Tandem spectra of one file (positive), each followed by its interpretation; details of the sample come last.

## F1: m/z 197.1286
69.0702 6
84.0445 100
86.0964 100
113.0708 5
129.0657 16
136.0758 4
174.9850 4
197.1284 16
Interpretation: The ion is C10H17N2O2+. Likely class: Carboxylic acids and derivatives. Estimated probability 0.93. tR 38 s.
Peak formulas, by exact mass: 69.0702 C5H9+ (loss of C5H8N2O2); 84.0445 C4H6NO+ (loss of C6H11NO); 86.0964 C5H12N+ (loss of C5H5NO2); 113.0708 C5H9N2O+ (loss of C5H8O); 129.0657 C5H9N2O2+ (loss of C5H8); 136.0758 C8H10NO+ (loss of C2H7NO); 197.1284 C10H17N2O2+ (precursor)

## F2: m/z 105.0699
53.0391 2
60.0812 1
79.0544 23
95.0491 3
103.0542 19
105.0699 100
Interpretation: The ion is C8H9+. Estimated probability 1.00. tR 39 s.
Peak formulas, by exact mass: 53.0391 C4H5+ (loss of C4H4); 79.0544 C6H7+ (loss of C2H2); 105.0699 C8H9+ (precursor)

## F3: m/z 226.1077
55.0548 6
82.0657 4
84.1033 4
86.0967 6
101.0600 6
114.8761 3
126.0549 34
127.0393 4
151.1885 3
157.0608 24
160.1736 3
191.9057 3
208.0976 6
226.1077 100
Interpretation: The ion is C11H16NO4+. Estimated probability 0.98. tR 46 s.
Peak formulas, by exact mass: 55.0548 C4H7+ (loss of C7H9NO4); 82.0657 C5H8N+ (loss of C6H8O4); 86.0967 C5H12N+ (loss of C6H4O4); 101.0600 C5H9O2+ (loss of C6H7NO2); 126.0549 C6H8NO2+ (loss of C5H8O2); 127.0393 C6H7O3+ (loss of C5H9NO); 208.0976 C11H14NO3+ (loss of H2O); 226.1077 C11H16NO4+ (precursor)

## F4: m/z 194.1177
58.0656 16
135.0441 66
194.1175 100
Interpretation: The ion is C11H16NO2+. Estimated probability 1.00. tR 49 s.
Structure candidates for C11H16NO2 [M]+, most likely first: (4-carboxyphenyl)methyl-trimethylazanium, C[N+](C)(C)Cc1ccc(C(=O)O)cc1 0.30; something else 0.70
Peak formulas, by exact mass: 58.0656 C3H8N+ (loss of C8H8O2); 135.0441 C8H7O2+ (loss of C3H9N); 194.1175 C11H16NO2+ (precursor)

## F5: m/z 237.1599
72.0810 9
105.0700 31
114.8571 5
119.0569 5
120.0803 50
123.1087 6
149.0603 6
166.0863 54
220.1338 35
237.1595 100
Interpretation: The ion is C13H21N2O2+. Estimated probability 0.98. tR 52 s.
Peak formulas, by exact mass: 72.0810 C4H10N+ (loss of C9H11NO2); 105.0700 C8H9+ (loss of C5H12N2O2); 120.0803 C8H10N+ (loss of C5H11NO2); 149.0603 C9H9O2+ (loss of C4H12N2); 166.0863 C9H12NO2+ (loss of C4H9N); 220.1338 C13H18NO2+ (loss of NH3); 237.1595 C13H21N2O2+ (precursor)

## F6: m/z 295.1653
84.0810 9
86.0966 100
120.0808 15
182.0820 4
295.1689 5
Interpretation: Ion C15H23N2O4+, likely [M+H]+ of C15H22N2O4; structure open. Estimated probability 0.92. tR 58 s.
Structure candidates for C15H22N2O4 [M+H]+, most likely first: H-Leu-Tyr-OH, CC(C)CC(N)C(=O)NC(Cc1ccc(O)cc1)C(=O)O 0.30; Ile-Tyr, CCC(C)C(N)C(=O)NC(Cc1ccc(O)cc1)C(=O)O 0.08; CC(C)CC(N)C(=O)NC(Cc1cccc(O)c1)C(=O)O (in silico) 0.03; something else 0.59
Peak formulas, by exact mass: 84.0810 C5H10N+; 86.0966 C5H12N+; 120.0808 C8H10N+ (loss of C7H13NO4); 182.0820 C9H12NO3+ (loss of C6H11NO)

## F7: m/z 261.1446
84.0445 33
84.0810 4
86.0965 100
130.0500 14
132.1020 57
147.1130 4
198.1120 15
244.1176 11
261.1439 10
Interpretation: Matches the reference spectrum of gamma-Glutamylleucine. Formula C11H20N2O5, ion [M+H]+, structure CC(C)CC(NC(=O)CCC(N)C(=O)O)C(=O)O. Stereochemistry is not determined. (Carboxylic acids and derivatives). tR 60 s.
Peak formulas, by exact mass: 84.0445 C4H6NO+ (loss of C7H15NO4); 86.0965 C5H12N+ (loss of C6H9NO5); 130.0500 C5H8NO3+ (loss of C6H13NO2); 132.1020 C6H14NO2+ (loss of C5H7NO3); 198.1120 C10H16NO3+ (loss of CH5NO2); 244.1176 C11H18NO5+ (loss of NH3); 261.1439 C11H21N2O5+ (precursor)

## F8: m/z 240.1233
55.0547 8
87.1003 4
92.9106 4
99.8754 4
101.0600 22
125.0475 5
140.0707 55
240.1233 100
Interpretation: The ion is C12H18NO4+. Estimated probability 0.99. tR 62 s.
Structure candidates for C12H17NO4 [M+H]+, most likely first: CCc1c(O)c(=O)ccn1CCCCC(=O)O (in silico) 0.17; something else 0.83
Peak formulas, by exact mass: 55.0547 C4H7+ (loss of C8H11NO4); 101.0600 C5H9O2+ (loss of C7H9NO2); 140.0707 C7H10NO2+ (loss of C5H8O2); 240.1233 C12H18NO4+ (precursor)

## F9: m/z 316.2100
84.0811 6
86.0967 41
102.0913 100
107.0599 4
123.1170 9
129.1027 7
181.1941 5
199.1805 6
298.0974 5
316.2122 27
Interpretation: Ion C16H30NO5+, likely [M+H]+ of C16H29NO5; structure open. Likely class: Fatty Acyls. Estimated probability 0.92. tR 122 s.
Structure candidates for C16H29NO5 [M+H]+, most likely first: COC(=O)CCC(=O)OCCN1C(C)(C)CC(O)CC1(C)C 0.10; CC1(C)CC(OC(=O)CCCC(=O)O)CC(C)(C)N1CCO (in silico) 0.04; COC(=O)CCC(=O)OC1CC(C)(C)N(CCO)C(C)(C)C1 (in silico) 0.04; something else 0.82
Peak formulas, by exact mass: 84.0811 C5H10N+; 86.0967 C5H12N+; 102.0913 C5H12NO+; 123.1170 C9H15+ (loss of C7H15NO5); 181.1941 C13H25+ (loss of C3H5NO5); 316.2122 C16H30NO5+ (precursor)

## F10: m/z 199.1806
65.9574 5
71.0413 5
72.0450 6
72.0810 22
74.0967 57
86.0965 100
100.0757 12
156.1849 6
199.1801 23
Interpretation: The ion is C11H23N2O+. Estimated probability 0.94. tR 122 s.
Peak formulas, by exact mass: 72.0450 C3H6NO+ (loss of C8H17N); 72.0810 C4H10N+ (loss of C7H13NO); 74.0967 C4H12N+ (loss of C7H11NO); 86.0965 C5H12N+ (loss of C6H11NO); 100.0757 C5H10NO+ (loss of C6H13N); 199.1801 C11H23N2O+ (precursor)

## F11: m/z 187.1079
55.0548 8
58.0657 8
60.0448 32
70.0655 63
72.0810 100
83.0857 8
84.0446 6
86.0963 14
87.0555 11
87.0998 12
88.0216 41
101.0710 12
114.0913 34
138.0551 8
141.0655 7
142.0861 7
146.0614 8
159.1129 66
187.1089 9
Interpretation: The ion is C8H15N2O3+. Likely class: Carboxylic acids and derivatives. Estimated probability 0.99. tR 128 s.
Structure candidates for C8H14N2O3 [M+H]+, most likely first: 3-(hydroxymethyl)-6-propan-2-ylpiperazine-2,5-dione, CC(C)C1NC(=O)C(CO)NC1=O 0.38; something else 0.62
Peak formulas, by exact mass: 55.0548 C4H7+ (loss of C4H8N2O3); 58.0657 C3H8N+ (loss of C5H7NO3); 60.0448 C2H6NO+ (loss of C6H9NO2); 70.0655 C4H8N+ (loss of C4H7NO3); 72.0810 C4H10N+ (loss of C4H5NO3); 83.0857 C6H11+ (loss of C2H4N2O3); 84.0446 C4H6NO+ (loss of C4H9NO2); 86.0963 C5H12N+ (loss of C3H3NO3); 87.0555 C3H7N2O+ (loss of C5H8O2); 101.0710 C4H9N2O+ (loss of C4H6O2); 114.0913 C6H12NO+ (loss of C2H3NO2); 138.0551 C7H8NO2+ (loss of CH7NO); 141.0655 C6H9N2O2+ (loss of C2H6O); 142.0861 C7H12NO2+ (loss of CH3NO); 159.1129 C7H15N2O2+ (loss of CO); 187.1089 C8H15N2O3+ (precursor)

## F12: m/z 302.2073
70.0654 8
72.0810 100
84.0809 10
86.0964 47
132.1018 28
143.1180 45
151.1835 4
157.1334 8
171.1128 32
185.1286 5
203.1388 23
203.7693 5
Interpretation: Ion C14H28N3O4+, likely [M+H]+ of C14H27N3O4; structure open. Estimated probability 0.97. tR 138 s.
Structure candidates for C14H27N3O4 [M+H]+, most likely first: Ala-Val-Ile, CCC(C)C(NC(=O)C(NC(=O)C(C)N)C(C)C)C(=O)O 0.17; Ala-Val-Leu, CC(C)CC(NC(=O)C(NC(=O)C(C)N)C(C)C)C(=O)O 0.12; something else 0.71
Peak formulas, by exact mass: 70.0654 C4H8N+; 72.0810 C4H10N+; 84.0809 C5H10N+; 86.0964 C5H12N+; 132.1018 C6H14NO2+ (loss of C8H14N2O2); 143.1180 C7H15N2O+ (loss of C7H13NO3); 157.1334 C8H17N2O+ (loss of C6H11NO3); 171.1128 C8H15N2O2+ (loss of C6H13NO2); 185.1286 C9H17N2O2+ (loss of C5H11NO2); 203.1388 C9H19N2O3+ (loss of C5H9NO)

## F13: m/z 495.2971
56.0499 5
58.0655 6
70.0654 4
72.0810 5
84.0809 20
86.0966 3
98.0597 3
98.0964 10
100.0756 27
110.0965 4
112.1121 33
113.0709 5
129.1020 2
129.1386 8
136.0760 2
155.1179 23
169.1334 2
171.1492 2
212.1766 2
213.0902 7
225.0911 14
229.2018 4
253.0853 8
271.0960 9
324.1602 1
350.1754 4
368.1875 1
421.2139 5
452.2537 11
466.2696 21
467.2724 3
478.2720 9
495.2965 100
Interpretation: Ion C28H39N4O4+, likely [M+H]+ of C28H38N4O4; structure open. Likely class: Macrolactams. Estimated probability 0.96. tR 148 s.
Structure candidates for C28H38N4O4 [M+H]+, most likely first: O=C1CC2NCCCNCCCCN(CCCN1)C(=O)CCc1ccc(O)c(c1)Oc1ccc2cc1 (in silico) 0.17; O=C1CC2NCCCNCCCCN(CCCN1)C(=O)C(Cc1ccc(O)cc1)c1cc2ccc1O (in silico) 0.03; something else 0.80
Peak formulas, by exact mass: 56.0499 C3H6N+; 58.0655 C3H8N+; 70.0654 C4H8N+; 72.0810 C4H10N+; 84.0809 C5H10N+; 86.0966 C5H12N+; 98.0597 C5H8NO+; 98.0964 C6H12N+; 100.0756 C5H10NO+; 110.0965 C7H12N+; 112.1121 C7H14N+; 113.0709 C5H9N2O+; 129.1020 C6H13N2O+; 129.1386 C7H17N2+; 136.0760 C8H10NO+; 155.1179 C8H15N2O+; 169.1334 C9H17N2O+; 171.1492 C9H19N2O+; 212.1766 C11H22N3O+; 213.0902 C14H13O2+; 225.0911 C15H13O2+; 229.2018 C11H25N4O+; 253.0853 C16H13O3+; 271.0960 C16H15O4+; 324.1602 C20H22NO3+ (loss of C8H17N3O); 350.1754 C22H24NO3+ (loss of C6H15N3O); 421.2139 C25H29N2O4+ (loss of C3H10N2); 452.2537 C26H34N3O4+ (loss of C2H5N); 466.2696 C27H36N3O4+ (loss of CH3N); 478.2720 C28H36N3O4+ (loss of NH3); 495.2965 C28H39N4O4+ (precursor)

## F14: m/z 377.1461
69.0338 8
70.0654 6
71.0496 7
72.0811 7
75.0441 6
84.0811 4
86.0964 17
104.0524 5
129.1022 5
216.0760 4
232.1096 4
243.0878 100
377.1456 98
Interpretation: Tentative: Riboflavin (C17H20N4O6, [M+H]+), Cc1cc2nc3c(=O)[nH]c(=O)nc-3n(CC(O)C(O)C(O)CO)c2cc1C, or a close isomer. Belongs to Organoheterocyclic compounds > Pteridines and derivatives. tR 149 s.
Peak formulas, by exact mass: 69.0338 C4H5O+; 71.0496 C4H7O+; 75.0441 C3H7O2+; 216.0760 C11H10N3O2+ (loss of C6H11NO4); 243.0878 C12H11N4O2+ (loss of C5H10O4); 377.1456 C17H21N4O6+ (precursor)

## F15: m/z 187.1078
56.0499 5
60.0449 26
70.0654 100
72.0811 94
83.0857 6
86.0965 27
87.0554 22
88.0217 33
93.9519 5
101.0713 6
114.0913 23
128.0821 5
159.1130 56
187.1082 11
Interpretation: The ion is C8H15N2O3+. Likely class: Carboxylic acids and derivatives. Estimated probability 0.99. tR 150 s.
Structure candidates for C8H14N2O3 [M+H]+, most likely first: 3-(hydroxymethyl)-6-propan-2-ylpiperazine-2,5-dione, CC(C)C1NC(=O)C(CO)NC1=O 0.38; something else 0.62
Peak formulas, by exact mass: 56.0499 C3H6N+ (loss of C5H9NO3); 60.0449 C2H6NO+ (loss of C6H9NO2); 70.0654 C4H8N+ (loss of C4H7NO3); 72.0811 C4H10N+ (loss of C4H5NO3); 83.0857 C6H11+ (loss of C2H4N2O3); 86.0965 C5H12N+ (loss of C3H3NO3); 87.0554 C3H7N2O+ (loss of C5H8O2); 101.0713 C4H9N2O+ (loss of C4H6O2); 114.0913 C6H12NO+ (loss of C2H3NO2); 159.1130 C7H15N2O2+ (loss of CO); 187.1082 C8H15N2O3+ (precursor)

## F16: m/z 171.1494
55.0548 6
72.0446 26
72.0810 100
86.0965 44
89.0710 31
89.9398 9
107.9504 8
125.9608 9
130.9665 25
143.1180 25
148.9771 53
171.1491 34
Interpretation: Ion C9H19N2O+, likely [M+H]+ of C9H18N2O; structure open. Estimated probability 0.95. tR 151 s.
Structure candidates for C9H18N2O [M+H]+, most likely first: 3-Cyclohexyl-1,1-dimethylurea, CN(C)C(=O)NC1CCCCC1 0.12; something else 0.88
Peak formulas, by exact mass: 55.0548 C4H7+ (loss of C5H12N2O); 72.0446 C3H6NO+ (loss of C6H13N); 72.0810 C4H10N+ (loss of C5H9NO); 86.0965 C5H12N+ (loss of C4H7NO); 89.0710 C3H9N2O+ (loss of C6H10); 143.1180 C7H15N2O+ (loss of C2H4); 171.1491 C9H19N2O+ (precursor)

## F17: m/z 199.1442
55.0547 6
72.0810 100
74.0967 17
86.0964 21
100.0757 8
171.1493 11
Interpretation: The ion is C10H19N2O2+. Estimated probability 1.00. tR 153 s.
Peak formulas, by exact mass: 55.0547 C4H7+ (loss of C6H12N2O2); 72.0810 C4H10N+ (loss of C6H9NO2); 74.0967 C4H12N+ (loss of C6H7NO2); 86.0964 C5H12N+ (loss of C5H7NO2); 100.0757 C5H10NO+ (loss of C5H9NO); 171.1493 C9H19N2O+ (loss of CO)

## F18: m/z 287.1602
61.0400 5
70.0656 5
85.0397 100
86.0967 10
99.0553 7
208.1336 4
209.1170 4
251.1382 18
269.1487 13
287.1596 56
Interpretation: Ion C13H23N2O5+, likely [M+H]+ of C13H22N2O5; structure open. Estimated probability 0.82. tR 154 s.
Structure candidates for C13H22N2O5 [M+H]+, most likely first: O=C(O)CCCCCCCC(C(=O)O)C1CNC(=O)N1 (in silico) 0.13; something else 0.87
Peak formulas, by exact mass: 70.0656 C4H8N+; 85.0397 C3H5N2O+; 86.0967 C5H12N+; 99.0553 C4H7N2O+ (loss of C9H16O4); 208.1336 C12H18NO2+ (loss of CH5NO3); 209.1170 C12H17O3+ (loss of CH6N2O2); 251.1382 C13H19N2O3+ (loss of 2 H2O); 269.1487 C13H21N2O4+ (loss of H2O); 287.1596 C13H23N2O5+ (precursor)

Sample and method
Species: Rattus norvegicus
Acquired on: Q Exactive
Extract: 50% MeOH
Material: cecum
Method: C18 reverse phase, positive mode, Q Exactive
Setting: site NY
Data set: CMI - SEED - Cecum Metabolomics
